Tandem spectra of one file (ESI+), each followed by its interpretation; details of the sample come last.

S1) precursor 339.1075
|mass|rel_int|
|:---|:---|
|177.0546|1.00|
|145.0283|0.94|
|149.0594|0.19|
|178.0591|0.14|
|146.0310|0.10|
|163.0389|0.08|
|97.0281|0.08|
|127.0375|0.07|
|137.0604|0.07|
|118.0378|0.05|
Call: Ion formula C16H19O8+; adduct and structure open. Likely class: Cinnamic acids and derivatives. Elutes at 3.3 min.
Fragment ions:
  177.0546 C10H9O3+
  163.0389 C9H7O3+
  149.0594 C9H9O2+
  145.0283 C9H5O2+
  137.0604 C8H9O2+
  97.0281 C5H5O2+

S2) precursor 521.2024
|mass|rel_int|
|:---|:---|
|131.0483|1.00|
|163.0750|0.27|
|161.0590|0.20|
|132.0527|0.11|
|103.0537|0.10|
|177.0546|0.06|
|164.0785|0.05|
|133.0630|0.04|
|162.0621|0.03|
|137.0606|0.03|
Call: Ion formula C26H33O11+; adduct and structure open. Elutes at 3.3 min.
Fragment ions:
  177.0546 C10H9O3+
  163.0750 C10H11O2+
  161.0590 C10H9O2+
  131.0483 C9H7O+
  103.0537 C8H7+

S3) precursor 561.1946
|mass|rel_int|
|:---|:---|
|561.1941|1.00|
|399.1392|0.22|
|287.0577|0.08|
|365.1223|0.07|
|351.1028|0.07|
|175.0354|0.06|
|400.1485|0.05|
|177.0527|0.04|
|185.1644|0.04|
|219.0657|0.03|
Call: Likely formula C26H34O12 ([M+Na]+, ion C26H34NaO12+). Likely class: Lignan glycosides. Elutes at 3.3 min.
Fragment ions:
  561.1941 C26H34NaO12+ (precursor)
  400.1485 C20H25NaO7+•
  399.1392 C20H24NaO7+
  351.1028 C15H20NaO8+
  219.0657 C12H11O4+
  177.0527 C8H10NaO3+
  175.0354 C8H8NaO3+
Chance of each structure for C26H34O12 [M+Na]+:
  Citrusin A, COc1cc(C=CCO)ccc1OC(CO)C(O)c1ccc(OC2OC(CO)C(O)C(O)C2O)c(OC)c1 (0.45)
  COc1cc(C(O)C(COC2OC(CO)C(O)C(O)C2O)Oc2ccc(C=CCO)cc2OC)ccc1O (0.04)
  COc1ccc(C=CCO)cc1OC(CO)C(O)c1ccc(OC2OC(CO)C(O)C(O)C2O)c(OC)c1 (0.03)
  something else (0.48)

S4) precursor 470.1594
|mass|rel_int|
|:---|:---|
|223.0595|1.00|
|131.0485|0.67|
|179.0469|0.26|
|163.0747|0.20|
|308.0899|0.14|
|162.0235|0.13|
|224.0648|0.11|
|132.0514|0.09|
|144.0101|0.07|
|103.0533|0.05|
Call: Likely formula C20H27N3O8S ([M+H]+, ion C20H28N3O8S+). Likely class: Carboxylic acids and derivatives. Elutes at 3.5 min.
Fragment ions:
  223.0595 C11H11O5+
  163.0747 C10H11O2+
  131.0485 C9H7O+
  103.0533 C8H7+
Chance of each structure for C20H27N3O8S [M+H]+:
  COc1cc(C=CCSCC(NC(=O)CCC(N)C(=O)O)C(=O)NCC(=O)O)ccc1O (0.17)
  COc1cc(C=CCNC(CCC(=O)NC(CS)C(=O)NCC(=O)O)C(=O)O)ccc1O (in silico) (0.16)
  something else (0.67)

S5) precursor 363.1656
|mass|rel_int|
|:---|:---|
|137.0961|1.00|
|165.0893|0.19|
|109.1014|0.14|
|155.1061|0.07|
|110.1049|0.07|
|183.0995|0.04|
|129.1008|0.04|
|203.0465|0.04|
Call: Ion formula C16H27O9+; adduct and structure open. Elutes at 3.5 min.
Fragment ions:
  155.1061 C9H15O2+
  137.0961 C9H13O+
  109.1014 C8H13+

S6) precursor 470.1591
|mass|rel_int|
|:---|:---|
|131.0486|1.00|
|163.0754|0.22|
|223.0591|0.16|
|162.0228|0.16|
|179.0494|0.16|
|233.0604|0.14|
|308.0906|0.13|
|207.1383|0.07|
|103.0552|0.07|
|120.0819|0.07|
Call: Likely formula C20H27N3O8S ([M+H]+, ion C20H28N3O8S+). Likely class: Carboxylic acids and derivatives. Elutes at 3.5 min.
Fragment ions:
  233.0604 C16H9O2+
  223.0591 C11H11O5+
  207.1383 C13H19O2+
  163.0754 C10H11O2+
  162.0228 C5H8NO3S+
  131.0486 C9H7O+
Chance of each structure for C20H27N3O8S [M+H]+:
  COc1cc(C=CCSCC(NC(=O)CCC(N)C(=O)O)C(=O)NCC(=O)O)ccc1O (0.23)
  COc1cc(C=CCNC(CCC(=O)NC(CS)C(=O)NCC(=O)O)C(=O)O)ccc1O (in silico) (0.05)
  something else (0.72)

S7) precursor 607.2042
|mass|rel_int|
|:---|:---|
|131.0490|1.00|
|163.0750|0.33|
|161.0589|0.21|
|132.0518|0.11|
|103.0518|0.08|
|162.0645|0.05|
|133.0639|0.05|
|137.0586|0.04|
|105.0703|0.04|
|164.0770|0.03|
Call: Ion formula C29H35O14+; adduct and structure open. Elutes at 3.6 min.
Fragment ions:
  163.0750 C10H11O2+
  161.0589 C10H9O2+
  133.0639 C9H9O+
  131.0490 C9H7O+

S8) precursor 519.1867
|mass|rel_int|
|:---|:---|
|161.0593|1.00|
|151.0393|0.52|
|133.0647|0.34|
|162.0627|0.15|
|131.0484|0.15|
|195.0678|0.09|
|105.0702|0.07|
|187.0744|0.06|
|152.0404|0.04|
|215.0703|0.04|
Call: Ion formula C26H31O11+; adduct and structure open. Elutes at 3.7 min.
Fragment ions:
  215.0703 C13H11O3+
  187.0744 C12H11O2+
  161.0593 C10H9O2+
  151.0393 C8H7O3+
  133.0647 C9H9O+
  131.0484 C9H7O+
  105.0702 C8H9+

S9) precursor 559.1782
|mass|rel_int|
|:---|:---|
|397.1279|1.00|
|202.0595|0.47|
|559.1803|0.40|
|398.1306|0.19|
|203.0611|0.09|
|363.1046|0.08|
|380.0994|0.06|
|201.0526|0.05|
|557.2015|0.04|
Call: Likely formula C26H32O12 ([M+Na]+, ion C26H32NaO12+). Elutes at 3.7 min.
Fragment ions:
  559.1803 C26H32NaO12+ (precursor)
  363.1046 C16H20NaO8+
  202.0595 C10H11NaO3+•
  201.0526 C10H10NaO3+
Chance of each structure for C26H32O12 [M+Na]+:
  COc1cc(C=CCO)ccc1OC(CO)C(=O)c1ccc(OC2OC(CO)C(O)C(O)C2O)c(OC)c1 (in silico) (0.11)
  something else (0.89)

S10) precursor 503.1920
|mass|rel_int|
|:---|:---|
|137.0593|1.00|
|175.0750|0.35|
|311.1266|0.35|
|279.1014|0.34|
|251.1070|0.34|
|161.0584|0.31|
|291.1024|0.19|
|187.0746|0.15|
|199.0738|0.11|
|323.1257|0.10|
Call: Neutral formula C26H32O11 ([M+H-H2O]+); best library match Dehydrodiconiferyl alcohol 4-O-beta-D-glucopyranoside, SMILES COc1cc(C2Oc3c(OC)cc(C=CCO)cc3C2CO)ccc1OC1OC(CO)C(O)C(O)C1O. No standard was run, so an isomer is possible. Belongs to 2-arylbenzofuran flavonoids. Elutes at 3.8 min.
Fragment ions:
  323.1257 C20H19O4+
  311.1266 C19H19O4+
  291.1024 C19H15O3+
  279.1014 C18H15O3+
  251.1070 C17H15O2+
  187.0746 C12H11O2+
  175.0750 C11H11O2+
  137.0593 C8H9O2+

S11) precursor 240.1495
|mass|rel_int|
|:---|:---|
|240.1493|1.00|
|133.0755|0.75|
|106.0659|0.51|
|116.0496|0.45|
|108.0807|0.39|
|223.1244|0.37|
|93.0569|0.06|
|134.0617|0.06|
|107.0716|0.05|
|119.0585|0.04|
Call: Level 2: Ditolylguanidine | C15H17N3 | [M+H]+ | Cc1ccccc1NC(=N)Nc1ccccc1C. (Benzenoids / Benzene and substituted derivatives). Elutes at 3.9 min.
Fragment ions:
  240.1493 C15H18N3+ (precursor)
  133.0755 C8H9N2+ from *C(=N)Nc1ccccc1C
  116.0496 C8H6N+
  108.0807 C7H10N+ from *Nc1ccccc1C
  106.0659 C7H8N+ from *Nc1ccccc1C

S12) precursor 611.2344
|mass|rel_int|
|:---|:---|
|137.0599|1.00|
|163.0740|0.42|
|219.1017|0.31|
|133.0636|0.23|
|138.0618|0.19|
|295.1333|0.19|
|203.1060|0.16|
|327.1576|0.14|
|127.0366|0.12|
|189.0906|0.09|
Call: Likely formula C29H38O14 ([M+H]+, ion C29H39O14+). Elutes at 3.9 min.
Fragment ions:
  327.1576 C20H23O4+
  295.1333 C19H19O3+
  219.1017 C13H15O3+
  203.1060 C13H15O2+
  189.0906 C12H13O2+
  137.0599 C8H9O2+
Chance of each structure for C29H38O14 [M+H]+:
  COc1cc(CC(CO)C(COC2OC(COC(=O)CC(=O)O)C(O)C(O)C2O)Cc2ccc(O)c(OC)c2)ccc1O (in silico) (0.18)
  something else (0.82)

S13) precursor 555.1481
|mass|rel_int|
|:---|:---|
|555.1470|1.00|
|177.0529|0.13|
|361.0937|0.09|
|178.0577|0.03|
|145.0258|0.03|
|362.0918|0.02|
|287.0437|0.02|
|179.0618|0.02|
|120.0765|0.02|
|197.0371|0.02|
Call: Likely formula C26H28O12 ([M+Na]+, ion C26H28NaO12+). Elutes at 4.3 min.
Fragment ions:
  555.1470 C26H28NaO12+ (precursor)
  361.0937 C18H17O8+
  177.0529 C8H10NaO3+
  145.0258 C7H6NaO2+
Chance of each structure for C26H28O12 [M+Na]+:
  COc1cc(C=CC(=O)OC2C(O)C(O)C(OC(=O)C=Cc3ccc(O)c(OC)c3)C(O)C2O)ccc1O (0.11)
  COc1cc(C=CC(=O)OC2C(O)C(O)C(O)C(O)C2OC(=O)C=Cc2ccc(O)c(OC)c2)ccc1O (0.07)
  COc1cc(C=CC(=O)OC2C(O)C(O)C(O)C(OC(=O)C=Cc3ccc(O)c(OC)c3)C2O)ccc1O (0.04)
  something else (0.78)

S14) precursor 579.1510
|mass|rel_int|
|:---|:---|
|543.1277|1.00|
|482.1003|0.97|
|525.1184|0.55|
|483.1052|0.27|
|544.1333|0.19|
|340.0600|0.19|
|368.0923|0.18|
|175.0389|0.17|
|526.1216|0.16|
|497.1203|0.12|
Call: Likely formula C30H26O12 ([M+H]+, ion C30H27O12+). Elutes at 4.9 min.
Fragment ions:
  543.1277 C30H23O10+
  525.1184 C30H21O9+
  497.1203 C29H21O8+
  482.1003 C28H18O8+•
  175.0389 C10H7O3+
Chance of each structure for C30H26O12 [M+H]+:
  COc1cc(O)c(C(=O)O)c(-c2c(C)cc(O)c(O)c2-c2c(O)c(O)cc(C)c2-c2cc(OC)cc(O)c2C(=O)O)c1 (0.15)
  COc1cc(C=CC(=O)O)cc(C(=Cc2cc(OC)c(O)c(-c3cc(C=CC(=O)O)cc(OC)c3O)c2)C(=O)O)c1O (0.13)
  something else (0.72)

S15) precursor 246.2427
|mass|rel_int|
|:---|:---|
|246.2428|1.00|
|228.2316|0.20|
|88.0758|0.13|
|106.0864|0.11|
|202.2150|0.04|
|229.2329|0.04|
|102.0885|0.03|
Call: Ion formula C14H32NO2+; adduct and structure open. Likely class: Fatty Acyls. Elutes at 5.0 min.
Fragment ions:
  246.2428 C14H32NO2+ (precursor)
  228.2316 C14H30NO+

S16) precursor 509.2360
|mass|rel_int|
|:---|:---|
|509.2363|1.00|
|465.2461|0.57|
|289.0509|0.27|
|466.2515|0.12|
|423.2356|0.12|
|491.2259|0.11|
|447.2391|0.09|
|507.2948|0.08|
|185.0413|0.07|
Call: Likely formula C24H38O10 ([M+Na]+, ion C24H38NaO10+). Elutes at 5.1 min.
Fragment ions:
  509.2363 C24H38NaO10+ (precursor)
  491.2259 C24H36NaO9+
  465.2461 C23H38NaO8+
  423.2356 C21H36NaO7+
  185.0413 C6H10NaO5+

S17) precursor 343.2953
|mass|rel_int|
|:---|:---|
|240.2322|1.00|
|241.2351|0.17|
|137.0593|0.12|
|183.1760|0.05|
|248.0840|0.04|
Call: Ion formula C19H39N2O3+; adduct and structure open. Likely class: Carboxylic acids and derivatives. Elutes at 5.7 min.
Fragment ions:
  240.2322 C15H30NO+
  137.0593 C8H9O2+

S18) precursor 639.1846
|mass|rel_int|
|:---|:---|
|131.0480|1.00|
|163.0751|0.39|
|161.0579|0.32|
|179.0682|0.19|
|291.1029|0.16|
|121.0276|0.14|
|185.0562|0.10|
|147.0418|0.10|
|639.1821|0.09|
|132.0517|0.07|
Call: Likely formula C34H32O11 ([M+Na]+, ion C34H32NaO11+). Likely class: Furanoid lignans. Elutes at 5.9 min.
Fragment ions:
  639.1821 C34H32NaO11+ (precursor)
  291.1029 C19H15O3+
  185.0562 C10H10NaO2+
  179.0682 C8H12NaO3+
  163.0751 C10H11O2+
  161.0579 C8H10NaO2+
  147.0418 C7H8NaO2+
  131.0480 C9H7O+
  121.0276 C7H5O2+
Chance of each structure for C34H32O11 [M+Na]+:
  COc1cc(C(O)C(COC(=O)c2ccc(O)cc2)Oc2ccc(C=CCOC(=O)c3ccc(O)cc3)cc2OC)ccc1O (in silico) (0.16)
  COc1ccc(C(O)C(COC(=O)c2ccc(O)cc2)Oc2ccc(C=CCOC(=O)c3ccc(O)cc3)cc2OC)cc1O (in silico) (0.08)
  something else (0.76)

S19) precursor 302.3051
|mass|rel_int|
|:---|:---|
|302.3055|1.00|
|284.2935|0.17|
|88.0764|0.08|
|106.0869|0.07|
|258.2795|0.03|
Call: Ion formula C18H40NO2+; adduct and structure open. Elutes at 6.4 min.
Fragment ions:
  302.3055 C18H40NO2+ (precursor)
  284.2935 C18H38NO+
  258.2795 C16H36NO+

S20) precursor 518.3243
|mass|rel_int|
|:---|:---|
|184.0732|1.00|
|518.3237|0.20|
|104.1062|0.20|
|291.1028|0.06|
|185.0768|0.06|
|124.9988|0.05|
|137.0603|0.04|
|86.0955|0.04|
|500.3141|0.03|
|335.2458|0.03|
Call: Level 3: LPC 18:3 | C26H48NO7P | [M+H]+. Elutes at 6.5 min.
Fragment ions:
  518.3237 C26H49NO7P+ (precursor)
  184.0732 C5H15NO4P+
  124.9988 C2H6O4P+
  104.1062 C5H14NO+

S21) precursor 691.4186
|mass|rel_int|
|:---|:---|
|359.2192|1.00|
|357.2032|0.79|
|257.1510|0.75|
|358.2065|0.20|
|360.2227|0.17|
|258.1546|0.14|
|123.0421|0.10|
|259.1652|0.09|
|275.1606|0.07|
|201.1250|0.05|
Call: Ion formula C40H60NaO8+; adduct and structure open. Likely class: Prenol lipids. Elutes at 7.0 min.
Fragment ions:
  357.2032 C20H30NaO4+
  275.1606 C15H24NaO3+
  259.1652 C15H24NaO2+
  257.1510 C15H22NaO2+
  201.1250 C12H18NaO+
  123.0421 C5H8NaO2+

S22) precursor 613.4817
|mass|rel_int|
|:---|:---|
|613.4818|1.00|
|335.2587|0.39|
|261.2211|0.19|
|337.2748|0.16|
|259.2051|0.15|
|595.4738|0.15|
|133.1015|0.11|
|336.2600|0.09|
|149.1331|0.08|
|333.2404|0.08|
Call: Likely formula C39H64O5 ([M+H]+, ion C39H65O5+). Likely class: Glycerolipids. Elutes at 9.5 min.
Fragment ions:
  613.4818 C39H65O5+ (precursor)
  595.4738 C39H63O4+
  337.2748 C21H37O3+
  335.2587 C21H35O3+
  333.2404 C21H33O3+
  261.2211 C18H29O+
  259.2051 C18H27O+
  149.1331 C11H17+
  133.1015 C10H13+

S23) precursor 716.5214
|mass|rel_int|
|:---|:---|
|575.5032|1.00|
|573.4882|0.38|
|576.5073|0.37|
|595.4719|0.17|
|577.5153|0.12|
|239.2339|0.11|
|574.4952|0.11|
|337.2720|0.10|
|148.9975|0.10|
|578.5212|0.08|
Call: [M+H]+ of PE 34:2, C39H74NO8P (rule-based lipid annotation). Elutes at 9.5 min.
Fragment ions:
  577.5153 C37H69O4+
  575.5032 C37H67O4+
  574.4952 C33H69NO4P+
  573.4882 C37H65O4+
  337.2720 C21H37O3+

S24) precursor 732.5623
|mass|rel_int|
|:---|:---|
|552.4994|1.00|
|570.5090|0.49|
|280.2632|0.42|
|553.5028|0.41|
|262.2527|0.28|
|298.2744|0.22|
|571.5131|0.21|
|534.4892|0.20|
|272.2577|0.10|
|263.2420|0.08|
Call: Likely formula C40H77NO10 ([M+H]+, ion C40H78NO10+). Likely class: Sphingolipids. Elutes at 9.6 min.
Fragment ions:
  570.5090 C34H68NO5+
  552.4994 C34H66NO4+
  534.4892 C34H64NO3+
  298.2744 C18H36NO2+
  280.2632 C18H34NO+
  272.2577 C16H34NO2+
  262.2527 C18H32N+

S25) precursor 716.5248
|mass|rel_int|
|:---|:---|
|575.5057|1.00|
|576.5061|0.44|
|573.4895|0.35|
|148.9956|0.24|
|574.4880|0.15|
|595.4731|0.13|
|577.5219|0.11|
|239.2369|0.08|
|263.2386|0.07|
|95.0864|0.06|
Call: PE 34:2, C39H74NO8P, [M+H]+; phosphatidylethanolamine by its class-specific fragments. Elutes at 9.7 min.
Fragment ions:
  595.4731 C35H66NO4P+•
  577.5219 C37H69O4+
  575.5057 C37H67O4+
  573.4895 C37H65O4+
  239.2369 C16H31O+
  95.0864 C7H11+

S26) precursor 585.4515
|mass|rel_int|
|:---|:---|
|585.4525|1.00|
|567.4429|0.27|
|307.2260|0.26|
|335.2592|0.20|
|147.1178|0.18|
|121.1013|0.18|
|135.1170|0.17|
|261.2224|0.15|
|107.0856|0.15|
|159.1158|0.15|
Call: Ion formula C37H61O5+; adduct and structure open. Likely class: Glycerolipids. Elutes at 9.8 min.
Fragment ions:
  585.4525 C37H61O5+ (precursor)
  567.4429 C37H59O4+
  335.2592 C21H35O3+
  307.2260 C19H31O3+
  261.2224 C18H29O+
  159.1158 C12H15+
  135.1170 C10H15+
  121.1013 C9H13+
  107.0856 C8H11+

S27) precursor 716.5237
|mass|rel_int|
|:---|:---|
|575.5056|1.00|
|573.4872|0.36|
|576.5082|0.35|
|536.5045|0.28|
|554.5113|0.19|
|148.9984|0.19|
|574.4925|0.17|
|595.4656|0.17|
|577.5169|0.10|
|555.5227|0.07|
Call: Fragments are those of a phosphatidylethanolamine. Mass fits PE 34:2, C39H74NO8P, as [M+H]+. Elutes at 9.8 min.
Fragment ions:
  595.4656 C32H68O7P+
  577.5169 C37H69O4+
  575.5056 C37H67O4+
  573.4872 C37H65O4+
  554.5113 C34H68NO4+
  536.5045 C34H66NO3+

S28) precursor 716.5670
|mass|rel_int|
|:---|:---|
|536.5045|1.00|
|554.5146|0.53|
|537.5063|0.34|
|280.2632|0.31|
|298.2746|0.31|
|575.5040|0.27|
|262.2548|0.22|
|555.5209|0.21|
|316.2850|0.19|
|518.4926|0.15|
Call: Likely formula C40H77NO9 ([M+H]+, ion C40H78NO9+). Likely class: Fatty Acyls. Elutes at 9.8 min.
Fragment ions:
  575.5040 C37H67O4+
  554.5146 C34H68NO4+
  536.5045 C34H66NO3+
  518.4926 C34H64NO2+
  316.2850 C18H38NO3+
  298.2746 C18H36NO2+
  280.2632 C18H34NO+

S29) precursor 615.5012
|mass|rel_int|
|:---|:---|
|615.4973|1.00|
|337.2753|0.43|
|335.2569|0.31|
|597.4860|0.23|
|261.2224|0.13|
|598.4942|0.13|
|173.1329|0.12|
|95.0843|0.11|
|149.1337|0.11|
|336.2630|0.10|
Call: Tentative composition C39H67O5+. Elutes at 9.9 min.
Fragment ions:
  615.4973 C39H67O5+ (precursor)
  598.4942 C39H66O4+•
  597.4860 C39H65O4+
  337.2753 C21H37O3+
  335.2569 C21H35O3+
  261.2224 C18H29O+
  173.1329 C13H17+

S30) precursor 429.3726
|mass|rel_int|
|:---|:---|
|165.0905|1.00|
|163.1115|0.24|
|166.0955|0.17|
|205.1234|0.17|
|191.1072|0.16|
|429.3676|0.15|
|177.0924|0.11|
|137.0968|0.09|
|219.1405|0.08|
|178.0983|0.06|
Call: Ion formula C29H49O2+; adduct and structure open. Likely class: Prenol lipids. Elutes at 10.3 min.
Fragment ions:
  429.3676 C29H49O2+ (precursor)
  205.1234 C13H17O2+
  191.1072 C12H15O2+
  165.0905 C10H13O2+
  163.1115 C11H15O+
  137.0968 C9H13O+
Chance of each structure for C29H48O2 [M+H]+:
  Cc1c(C)c2c(c(C)c1O)CCC(C)(C=CCC(C)CCCC(C)CCCC(C)C)O2 (0.26)
  something else (0.74)

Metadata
Source given for the study: food metagenome
Acquired on: maXis
Preparation in this study: Standard ethanol extraction; C18 reversed-phase UHPLC; Bruker maXis Impact QTOF, positive polarity LC-MS/MS.
Run details: material: purple carrot; extract: ethanol; method: C18 RP-UHPLC, positive mode, maXis Impact
Title: GFOP - Food - Plate20 fruit/veg
Repository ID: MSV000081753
